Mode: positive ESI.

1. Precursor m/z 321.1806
* 83.0842(23)
* 91.0554(10)
* 108.0808(77) <C7H10N+>
* 122.0904(9)
* 126.0914(37) <C7H12NO+>
* 134.1088(11) <C10H14+•>
* 136.0764(100) <C8H10NO+>
* 150.0911(84) <C9H12NO+>
* 168.1007(81) <C9H14NO2+>
* 169.1012(16)
* 178.0850(32) <C10H12NO2+>
* 179.0866(10)
* 182.0783(11)
* 196.0972(44) <C10H14NO3+>
* 197.0964(17) <C14H13O+>
* 216.1075(13)
* 230.1222(20)
* 258.1118(29) <C15H16NO3+ (loss of C2H9NO)>
* 261.1602(10) <C15H21N2O2+ (loss of C2H4O2)>
* 275.1415(13)
* 275.1757(26) <C16H23N2O2+ (loss of CH2O2)>
* 276.1760(11)
* 286.1063(19)
* 293.1873(33) <C16H25N2O3+ (loss of CO)>
* 303.1678(54)
* 304.1216(23)
* 305.1169(12)
* 321.1826(30) <C17H25N2O4+ (precursor)>
-> Ion formula probably C17H25N2O4+. Confidence 0.56. tR 2.8 min.

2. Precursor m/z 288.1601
* 123.1183(4)
* 129.0689(4)
* 130.0624(10)
* 134.0749(4)
* 158.0552(7)
* 160.0390(14) <C9H6NO2+>
* 160.0807(4)
* 170.8946(4)
* 172.1254(4)
* 217.1020(4)
* 225.0549(7)
* 227.0428(4)
* 242.1537(19) <C16H20NO+ (loss of CH2O2)>
* 242.9636(4)
* 243.1537(4)
* 248.0469(4)
* 252.1398(6)
* 253.0825(4)
* 254.1370(4)
* 254.9967(4)
* 264.0085(4)
* 268.0112(4)
* 270.0182(5)
* 270.1492(100) <C17H20NO2+ (loss of H2O)>
* 271.1551(18)
* 272.1564(6)
* 285.2908(6)
* 288.1564(7) <C17H22NO3+ (precursor)>
-> C17H22NO3+; most likely C17H21NO3 as [M+H]+. No structure assigned. Confidence 0.90. tR 3.4 min.

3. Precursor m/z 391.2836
* 91.0533(6) <C7H7+>
* 131.0761(6)
* 147.1147(10)
* 173.1300(5)
* 179.1469(5)
* 185.1525(6) <C11H21O2+>
* 193.1269(7)
* 206.0920(5)
* 213.1643(9) <C16H21+>
* 221.1557(7)
* 229.1586(5) <C16H21O+>
* 257.1603(5)
* 309.2533(20)
* 310.2601(9)
* 327.2704(63)
* 328.2572(7)
* 332.2194(8)
* 337.2618(25)
* 338.2333(7)
* 355.2646(78) <C24H35O2+ (loss of 2 H2O)>
* 356.2896(16)
* 367.0549(6)
* 373.2727(100) <C24H37O3+ (loss of H2O)>
* 374.2760(25)
* 375.2817(5)
* 389.1830(6)
* 389.2678(9)
* 391.2830(22) <C24H39O4+ (precursor)>
-> Ion formula C24H39O4+; adduct and structure open. Confidence 1.00. tR 3.7 min.

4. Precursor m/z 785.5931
* 93.0717(14)
* 95.0830(9)
* 129.0986(7)
* 134.0952(7)
* 143.0842(8)
* 147.1131(14)
* 149.1345(8)
* 167.1068(7) <C10H15O2+>
* 172.1157(8)
* 173.1343(10)
* 175.1632(8)
* 199.1267(6)
* 215.1774(7)
* 245.1908(6) <C17H25O+>
* 288.2056(6)
* 293.1012(6) <C15H17O6+>
* 339.2697(18) <C24H35O+>
* 340.2662(6)
* 357.2795(100) <C24H37O2+>
* 358.2854(15)
* 359.2918(15) <C24H39O2+>
* 375.2980(18)
* 385.1841(7) <C19H29O8+>
* 494.2011(8)
* 545.1450(7)
* 609.9231(8)
* 686.7128(6)
* 766.5022(8)
-> Ion formula C48H81O8+; adduct and structure open. Confidence 0.98. tR 4.2 min.

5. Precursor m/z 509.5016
* 99.0470(5)
* 209.1591(4)
* 214.9998(3)
* 226.2160(8) <C14H28NO+>
* 237.1089(4)
* 243.2435(12) <C14H31N2O+>
* 253.2650(32) <C16H33N2+>
* 254.2479(80) <C16H32NO+>
* 255.2501(18)
* 263.1667(4)
* 271.2743(52) <C16H35N2O+>
* 272.2668(6)
* 281.2985(18)
* 282.2798(98) <C18H36NO+>
* 283.2791(13)
* 293.1449(4)
* 299.3036(62) <C18H39N2O+>
* 300.3084(12)
* 303.1199(3)
* 309.3281(5) <C20H41N2+>
* 310.3095(13) <C20H40NO+>
* 311.3119(3)
* 327.3396(4)
* 328.3457(5)
* 368.3604(5)
* 491.4954(5) <C32H63N2O+ (loss of H2O)>
* 507.3398(4)
* 509.5038(100) <C32H65N2O2+ (precursor)>
-> C32H65N2O2+; most likely C32H64N2O2 as [M+H]+. No structure assigned. Class: Fatty Acyls. Confidence 0.92. tR 9.3 min.
Structure candidates for C32H64N2O2 [M+H]+, most likely first: N-[2-(tetradecanoylamino)ethyl]hexadecanamide, CCCCCCCCCCCCCCCC(=O)NCCNC(=O)CCCCCCCCCCCCC (0.50); none of these (0.50)
